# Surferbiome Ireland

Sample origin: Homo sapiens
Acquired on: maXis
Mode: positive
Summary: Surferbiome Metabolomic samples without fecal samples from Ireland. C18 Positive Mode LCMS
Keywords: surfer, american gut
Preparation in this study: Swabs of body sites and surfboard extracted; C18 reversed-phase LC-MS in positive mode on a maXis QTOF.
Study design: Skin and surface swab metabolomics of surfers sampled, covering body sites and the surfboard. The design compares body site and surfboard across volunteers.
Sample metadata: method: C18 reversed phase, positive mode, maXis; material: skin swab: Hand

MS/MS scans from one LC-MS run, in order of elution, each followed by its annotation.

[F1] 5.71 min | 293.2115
95.0514=0.10;
97.9329=0.04;
101.0218=0.05;
107.0846=0.08 (C8H11+);
109.0720=0.04;
131.0863=0.07 (C10H11+);
136.0808=0.04;
137.0963=0.04 (C9H13O+);
141.0899=0.08;
151.1113=0.48 (C10H15O+);
152.1146=0.09;
159.1159=0.06 (C12H15+);
161.0948=0.13;
165.0894=0.04;
165.1329=0.05;
177.0922=0.05;
177.1279=0.15 (C12H17O+);
177.1557=0.05;
179.1459=0.04;
191.1386=0.06;
224.1396=0.04;
229.1917=0.04;
231.1757=0.04 (C16H23O+);
247.2090=0.05;
274.1956=0.04;
275.2047=0.08;
277.2163=0.06;
293.2103=1.00 (C18H29O3+ precursor)
What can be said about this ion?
The ion is C18H29O3+. Estimated probability 0.98.
Ranked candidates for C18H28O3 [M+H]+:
Mueggelone, CCC=CCC1OC1C=CC1CCCCCCCC(=O)O1 (14%)
12,13(S)-EOTrE, CCC=CCC1OC1=CC=CCCCCCCCC(=O)O (4%)
something else (82%)

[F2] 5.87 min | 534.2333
89.0593=0.03;
105.0336=0.06 (C7H5O+);
111.1224=0.03;
143.1056=0.03;
149.0599=1.00 (C9H9O2+);
149.0955=0.03;
150.0646=0.10;
165.1382=0.03;
193.0854=0.27 (C11H13O3+);
194.0919=0.08;
231.1246=0.03;
246.1416=0.03;
261.1092=0.09;
270.1917=0.03;
307.1197=0.43 (C19H17NO3+•);
307.1683=0.04;
308.1255=0.07;
337.1021=0.05;
351.1454=0.10 (C18H23O7+);
391.2523=0.03;
451.3588=0.03;
499.3170=0.03;
515.3593=0.03;
517.2094=0.03;
517.2402=0.04;
531.3423=0.04;
532.2836=0.04;
534.2270=0.09 (C27H36NO10+ precursor)
Which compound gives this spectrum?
The ion is C27H36NO10+. Class: Benzene and substituted derivatives. Estimated probability 0.98.

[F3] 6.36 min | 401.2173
95.0141=0.05;
123.0073=0.36;
133.0883=0.05;
141.0194=0.32;
142.0217=0.04;
159.0284=0.39 (C6H7O5+);
160.0327=0.05;
163.0772=0.06;
169.0140=0.54 (C7H5O5+);
170.0143=0.04;
177.1146=0.05;
183.1739=0.08 (C12H23O+);
187.0237=1.00 (C7H7O6+);
188.0266=0.09;
197.0067=0.09;
215.0190=0.83 (C8H7O7+);
216.0229=0.07;
225.0758=0.08 (C11H13O5+);
243.0875=0.20 (C11H15O6+);
271.0838=0.68;
271.1539=0.06 (C14H23O5+);
272.0848=0.06;
283.2607=0.08;
299.1495=0.26 (C15H23O6+);
327.1459=0.08 (C16H23O7+);
345.1547=0.05 (C16H25O8+);
399.2451=0.05;
399.3021=0.05
Annotation?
Likely formula C20H32O8 ([M+H]+, ion C20H33O8+). Class: Carboxylic acids and derivatives. Estimated probability 0.95.

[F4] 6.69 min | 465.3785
85.1007=0.17 (C6H13+);
89.0593=0.34;
99.1162=0.15 (C7H15+);
100.1222=0.08;
113.1319=0.15 (C8H17+);
121.0651=0.10 (C8H9O+);
133.0858=0.51;
134.0905=0.10;
173.1334=0.07 (C13H17+);
177.1120=0.30;
183.2093=0.07;
195.1213=0.12;
210.1171=0.09;
222.1396=0.08;
237.1620=0.09;
265.1650=0.08 (C12H25O6+);
271.2663=0.09;
283.1744=0.80 (C12H27O7+);
333.1888=0.10;
421.3531=0.10 (C23H49O6+);
427.3515=0.15;
428.3629=0.10;
429.3015=0.08;
445.3689=0.14;
446.3706=0.10;
451.3584=0.11;
463.3100=0.09;
465.3763=1.00 (C25H53O7+ precursor)
Identity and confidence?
Likely formula C25H52O7 ([M+H]+, ion C25H53O7+). Estimated probability 0.91.
Ranked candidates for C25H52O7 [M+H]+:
CCCCCCCCCCCCCOCCOCCOCCOCCOCCOCCO (33%)
CC(C)CCCCCCCCCCOCCOCCOCCOCCOCCOCCO (13%)
something else (54%)

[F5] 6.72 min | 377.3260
85.1012=0.08 (C6H13+);
89.0591=0.20;
90.0630=0.03;
99.1170=0.10 (C7H15+);
107.0667=0.06;
111.1139=0.03;
113.1319=0.08 (C8H17+);
121.9519=0.03;
125.1312=0.07;
127.0396=0.04;
127.1478=0.04 (C9H19+);
133.0848=0.21;
141.1688=0.04;
149.0655=0.04;
151.0947=0.06;
177.1110=0.15;
183.2180=0.04;
184.2202=0.03;
195.1218=0.51 (C8H19O5+);
199.1112=0.04;
265.1700=0.04;
271.2638=0.04 (C17H35O2+);
277.9808=0.04;
281.2416=0.04;
356.1734=0.03;
360.2932=0.04;
363.3055=0.04;
377.3274=1.00 (C21H45O5+ precursor)
Which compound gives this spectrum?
Likely formula C21H44O5 ([M+H]+, ion C21H45O5+). Class: Organooxygen compounds. Estimated probability 0.94.
Ranked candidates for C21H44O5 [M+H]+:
2-[2-[2-(2-tridecoxyethoxy)ethoxy]ethoxy]ethanol, CCCCCCCCCCCCCOCCOCCOCCOCCO (43%)
2-[2-[2-[2-(11-methyldodecoxy)ethoxy]ethoxy]ethoxy]ethanol, CC(C)CCCCCCCCCCOCCOCCOCCOCCO (5%)
something else (52%)

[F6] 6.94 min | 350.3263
89.0592=0.14;
93.0689=0.04;
96.0437=0.04;
99.0435=0.04;
100.1186=0.03;
107.0697=0.05 (C4H11O3+);
113.1339=0.06;
124.8532=0.04;
125.1374=0.04;
127.1507=0.04;
133.0866=0.10;
151.0957=0.80 (C6H15O4+);
152.1004=0.06;
156.0325=0.04;
176.1410=0.04;
183.2087=0.06;
187.0828=0.04;
195.1311=0.04;
216.1879=0.04;
230.1520=0.04;
252.1526=0.03;
271.2560=0.05;
291.1205=0.04;
332.1585=0.06;
333.2994=1.00 (C19H41O4+);
334.3033=0.21;
335.3059=0.04;
350.3263=0.04 (C19H44NO4+ precursor)
Best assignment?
Likely formula C19H40O4 ([M+NH4]+, ion C19H44NO4+). Class: Organooxygen compounds. Estimated probability 0.95.
Ranked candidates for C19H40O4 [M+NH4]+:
2-[2-(2-tridecoxyethoxy)ethoxy]ethanol, CCCCCCCCCCCCCOCCOCCOCCO (50%)
2-[2-[2-(11-methyldodecoxy)ethoxy]ethoxy]ethanol, CC(C)CCCCCCCCCCOCCOCCOCCO (8%)
something else (42%)

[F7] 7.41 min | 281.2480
83.0860=0.34 (C6H11+);
93.0688=0.19;
95.0863=0.25 (C7H11+);
97.1015=0.45 (C7H13+);
105.0705=0.19 (C8H9+);
107.0844=0.23;
109.1014=0.22 (C8H13+);
111.1167=0.23 (C8H15+);
121.1011=0.18 (C9H13+);
125.1349=0.25;
133.1016=0.31 (C10H13+);
135.1161=0.17 (C10H15+);
139.1092=0.18;
151.1136=0.23;
153.1633=0.26 (C11H21+);
163.1486=0.23 (C12H19+);
165.1274=0.33 (C11H17O+);
167.1443=0.29;
175.1476=0.35;
179.1433=0.23 (C12H19O+);
183.1380=0.23 (C11H19O2+);
193.1585=0.27 (C13H21O+);
207.1778=0.24;
221.2247=0.18;
245.2264=0.61 (C18H29+);
263.2371=1.00 (C18H31O+);
264.2396=0.43;
281.2481=0.33 (C18H33O2+ precursor)
Annotation?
The ion is C18H33O2+. Class: Fatty Acyls. Estimated probability 1.00.
